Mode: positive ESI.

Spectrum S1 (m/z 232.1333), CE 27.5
232.1333 100 precursor
215.1072 3 C14H15O2+ (loss of NH3)
204.1384 8 C13H18NO+ (loss of CO)
203.0938 2 C12H13NO2+•
190.1225 9 C12H16NO+ (loss of C2H2O)
189.1134 3
187.1118 9 C13H15O+ (loss of CH3NO)
186.1280 2 C13H16N+ (loss of CH2O2)
176.1437 2 C12H18N+ (loss of C2O2)
176.1067 2 C11H14NO+ (loss of C3H4O)
175.0991 4 C11H13NO+•
174.0917 5 C11H12NO+ (loss of C3H6O)
173.0964 3 C12H13O+ (loss of C2H5NO)
172.0881 2 C12H12O+•
163.1122 2 C11H15O+ (loss of C3H3NO)
162.0908 3 C10H12NO+ (loss of C4H6O)
161.0962 11 C11H13O+ (loss of C3H5NO)
161.0834 4 C10H11NO+•
160.0883 5 C11H12O+•
160.0757 4 C10H10NO+ (loss of C4H8O)
159.1169 8 C12H15+ (loss of C2H3NO2)
159.0806 4 C11H11O+ (loss of C3H7NO)
158.0728 2 C11H10O+•
146.0726 2 C10H10O+•
145.1012 3 C11H13+ (loss of C3H5NO2)
145.0649 3 C10H9O+ (loss of C4H9NO)
144.0932 3 C11H12+•
136.0756 4 C8H10NO+ (loss of C6H8O)
133.1013 5 C10H13+ (loss of C4H5NO2)
131.0857 5 C10H11+ (loss of C4H7NO2)
129.0702 3 C10H9+ (loss of C4H9NO2)
128.0620 2 C10H8+•
119.0858 4 C9H11+ (loss of C5H7NO2)
117.0701 3 C9H9+ (loss of C5H9NO2)
105.0703 6 C8H9+ (loss of C6H9NO2)
91.0548 4 C7H7+ (loss of C7H11NO2)
Result: Composition C14H18NO2+; not identified further.

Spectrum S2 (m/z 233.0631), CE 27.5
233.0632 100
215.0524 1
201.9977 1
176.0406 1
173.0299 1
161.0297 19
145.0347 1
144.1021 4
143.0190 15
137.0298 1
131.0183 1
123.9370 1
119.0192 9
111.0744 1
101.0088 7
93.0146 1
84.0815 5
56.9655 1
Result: No annotation.

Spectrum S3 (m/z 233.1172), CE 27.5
233.1173 17 precursor
215.1069 19 C14H15O2+ (loss of H2O)
189.1276 2
187.1119 40 C13H15O+ (loss of CH2O2)
173.0962 21 C12H13O+ (loss of C2H4O2)
172.0884 16 C12H12O+•
171.1171 3
169.1017 5 C13H13+ (loss of CH2O2 + H2O)
161.0962 2
159.1169 16 C12H15+ (loss of C2H2O3)
159.0808 6 C11H11O+ (loss of C3H6O2)
158.0730 4
157.0653 2
156.0935 8
151.0759 3
145.1012 4 C11H13+ (loss of C3H4O3)
145.0648 2
144.0937 4
141.0699 3
135.0806 100 C9H11O+ (loss of C5H6O2)
131.0856 4 C10H11+ (loss of C4H6O3)
129.0699 4 C10H9+ (loss of C4H8O3)
123.0805 2
121.0652 2
119.0857 9 C9H11+ (loss of C5H6O3)
117.0701 3
105.0702 5 C8H9+ (loss of C6H8O3)
97.0654 2
95.0496 2
93.0703 2
91.0548 4
79.0551 2
69.0343 4
Result: Composition C14H17O3+; not identified further.

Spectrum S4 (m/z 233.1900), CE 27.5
233.1901 73 precursor
215.1797 44 C16H23+ (loss of H2O)
205.1953 5 C15H25+ (loss of CO)
187.1482 5 C14H19+ (loss of C2H6O)
173.1326 15 C13H17+ (loss of C3H8O)
159.1170 19 C12H15+ (loss of C4H10O)
149.1326 18 C11H17+ (loss of C5H8O)
149.0966 6 C10H13O+ (loss of C6H12)
147.1172 14 C11H15+ (loss of C5H10O)
145.1014 19 C11H13+ (loss of C5H12O)
135.1170 46 C10H15+ (loss of C6H10O)
133.1014 19 C10H13+ (loss of C6H12O)
131.0857 26 C10H11+ (loss of C6H14O)
123.1172 7 C9H15+ (loss of C7H10O)
121.1015 46 C9H13+ (loss of C7H12O)
119.0859 21 C9H11+ (loss of C7H14O)
117.0702 15 C9H9+ (loss of C7H16O)
109.1016 13 C8H13+ (loss of C8H12O)
107.0860 59 C8H11+ (loss of C8H14O)
107.0496 9 C7H7O+ (loss of C9H18)
105.0703 30 C8H9+ (loss of C8H16O)
97.0652 7 C6H9O+ (loss of C10H16)
95.0861 31 C7H11+ (loss of C9H14O)
95.0497 13 C6H7O+ (loss of C10H18)
93.0705 100 C7H9+ (loss of C9H16O)
91.0548 45 C7H7+ (loss of C9H18O)
85.0655 17 C5H9O+ (loss of C11H16)
83.0863 8 C6H11+ (loss of C10H14O)
81.0706 46 C6H9+ (loss of C10H16O)
79.0549 88 C6H7+ (loss of C10H18O)
71.0500 10 C4H7O+ (loss of C12H18)
69.0707 11 C5H9+ (loss of C11H16O)
67.0551 46 C5H7+ (loss of C11H18O)
57.0708 16 C4H9+ (loss of C12H16O)
55.0551 16 C4H7+ (loss of C12H18O)
53.0394 6 C4H5+ (loss of C12H20O)
Result: Composition C16H25O+; not identified further.

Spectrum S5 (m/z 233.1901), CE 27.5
233.1901 79 precursor
215.1795 34 C16H23+ (loss of H2O)
205.0867 12
191.0702 10
177.0542 10
173.1321 23 C13H17+ (loss of C3H8O)
173.0963 15
167.0701 11
159.1171 26 C12H15+ (loss of C4H10O)
153.0547 74
149.1326 15 C11H17+ (loss of C5H8O)
149.0957 9 C10H13O+ (loss of C6H12)
147.1165 13 C11H15+ (loss of C5H10O)
145.1012 22 C11H13+ (loss of C5H12O)
135.1169 52 C10H15+ (loss of C6H10O)
133.1012 19 C10H13+ (loss of C6H12O)
131.0859 36 C10H11+ (loss of C6H14O)
123.1171 11 C9H15+ (loss of C7H10O)
121.1016 53 C9H13+ (loss of C7H12O)
119.0859 22 C9H11+ (loss of C7H14O)
117.0701 10 C9H9+ (loss of C7H16O)
109.1016 15 C8H13+ (loss of C8H12O)
107.0860 64 C8H11+ (loss of C8H14O)
107.0496 9 C7H7O+ (loss of C9H18)
105.0706 25 C8H9+ (loss of C8H16O)
95.0862 34 C7H11+ (loss of C9H14O)
95.0498 20 C6H7O+ (loss of C10H18)
93.0705 100 C7H9+ (loss of C9H16O)
91.0548 55 C7H7+ (loss of C9H18O)
85.0654 13 C5H9O+ (loss of C11H16)
81.0705 46 C6H9+ (loss of C10H16O)
79.0549 94 C6H7+ (loss of C10H18O)
69.0707 13 C5H9+ (loss of C11H16O)
67.0551 57 C5H7+ (loss of C11H18O)
57.0707 13 C4H9+ (loss of C12H16O)
55.0551 14 C4H7+ (loss of C12H18O)
Result: Composition C16H25O+; not identified further.

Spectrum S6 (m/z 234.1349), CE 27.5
234.1350 62 precursor
190.1091 2
136.0619 100 C5H6N5+ (loss of C6H10O)
119.0354 3
81.0706 5 C6H9+ (loss of C5H7N5O)
57.0344 2
Result: C11H16N5O+; most likely C11H15N5O as [M+H]+. No structure assigned. Class: Imidazopyrimidines.
Possible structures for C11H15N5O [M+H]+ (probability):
9-(5-ethyloxolan-2-yl)purin-6-amine, CCC1CCC(n2cnc3c(N)ncnc32)O1 0.04
9-[(2R,4S,5R)-4,5-dimethyloxolan-2-yl]purin-6-amine, CC1CC(n2cnc3c(N)ncnc32)OC1C 0.04
9-[(5R)-3,5-dimethyloxolan-2-yl]purin-6-amine, CC1CC(C)C(n2cnc3c(N)ncnc32)O1 0.03
none of these 0.89

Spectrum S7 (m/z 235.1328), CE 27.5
235.1328 97 precursor
217.1229 4
207.1016 8 C12H15O3+ (loss of C2H4)
193.0861 30 C11H13O3+ (loss of C3H6)
191.0706 4
189.1277 2
181.0860 3
179.1068 8 C11H15O2+ (loss of C3H4O)
179.0707 7 C10H11O3+ (loss of C4H8)
178.0627 4
175.0754 23 C11H11O2+ (loss of C3H8O)
167.0704 68 C9H11O3+ (loss of C5H8)
165.0910 16 C10H13O2+ (loss of C4H6O)
155.0704 8 C8H11O3+ (loss of C6H8)
153.0544 4 C8H9O3+ (loss of C6H10)
151.0754 100 C9H11O2+ (loss of C5H8O)
147.0804 17 C10H11O+ (loss of C4H8O2)
139.0754 8 C8H11O2+ (loss of C6H8O)
137.0961 2
137.0598 3
133.1013 3
123.0805 12 C8H11O+ (loss of C6H8O2)
121.0651 4
119.0858 10 C9H11+ (loss of C5H8O3)
105.0702 4
95.0860 8 C7H11+ (loss of C7H8O3)
95.0497 2
93.0705 6 C7H9+ (loss of C7H10O3)
91.0548 7 C7H7+ (loss of C7H12O3)
86.0972 4
83.0133 3
81.0706 67 C6H9+ (loss of C8H10O3)
79.0549 15 C6H7+ (loss of C8H12O3)
67.0550 5 C5H7+ (loss of C9H12O3)
57.0707 9 C4H9+ (loss of C10H10O3)
55.0551 2
Result: Composition C14H19O3+; not identified further.

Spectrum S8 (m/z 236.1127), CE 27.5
236.1132 26 precursor
218.1025 100 C9H16NO5+ (loss of H2O)
204.0869 21 C8H14NO5+ (loss of CH4O)
201.0603 3
200.0922 3
190.1077 7 C8H16NO4+ (loss of CH2O2)
189.0608 10
186.0763 4
165.0612 4
158.0814 72 C7H12NO3+ (loss of C2H6O3)
155.0558 13 C4H11O6+ (loss of C5H7N)
153.0184 4
147.0504 12
146.0501 18
144.0656 8 C6H10NO3+ (loss of C3H8O3)
140.0707 3
132.0659 3
127.0393 3
122.0604 3
119.0191 3
112.0760 3
109.0286 3
102.0555 8 C4H8NO2+ (loss of C5H10O4)
97.0290 8 C5H5O2+ (loss of C4H13NO4)
94.0657 3
86.0607 20 C4H8NO+ (loss of C5H10O5)
85.0291 15 C4H5O2+ (loss of C5H13NO4)
84.0450 4
81.0343 3
73.0292 6 C3H5O2+ (loss of C6H13NO4)
72.0452 5 C3H6NO+ (loss of C6H12O5)
71.0500 7 C4H7O+ (loss of C5H11NO5)
69.0344 8 C4H5O+ (loss of C5H13NO5)
61.0294 3
58.0661 3
57.0345 4 C3H5O+ (loss of C6H13NO5)
Result: C9H18NO6+; most likely C9H17NO6 as [M+H]+. No structure assigned.
Possible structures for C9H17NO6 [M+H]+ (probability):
O=C(O)C1CC(O)CN1CC(O)C(O)CO 0.15
CC(=O)OC(C)C(NC(C)C(O)O)C(=O)O 0.08
CC(NC(CCCC(=O)O)C(=O)O)C(O)O 0.06
none of these 0.71

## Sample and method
Source given for the study: Syzygium hancei
MS platform: Q Exactive
Project: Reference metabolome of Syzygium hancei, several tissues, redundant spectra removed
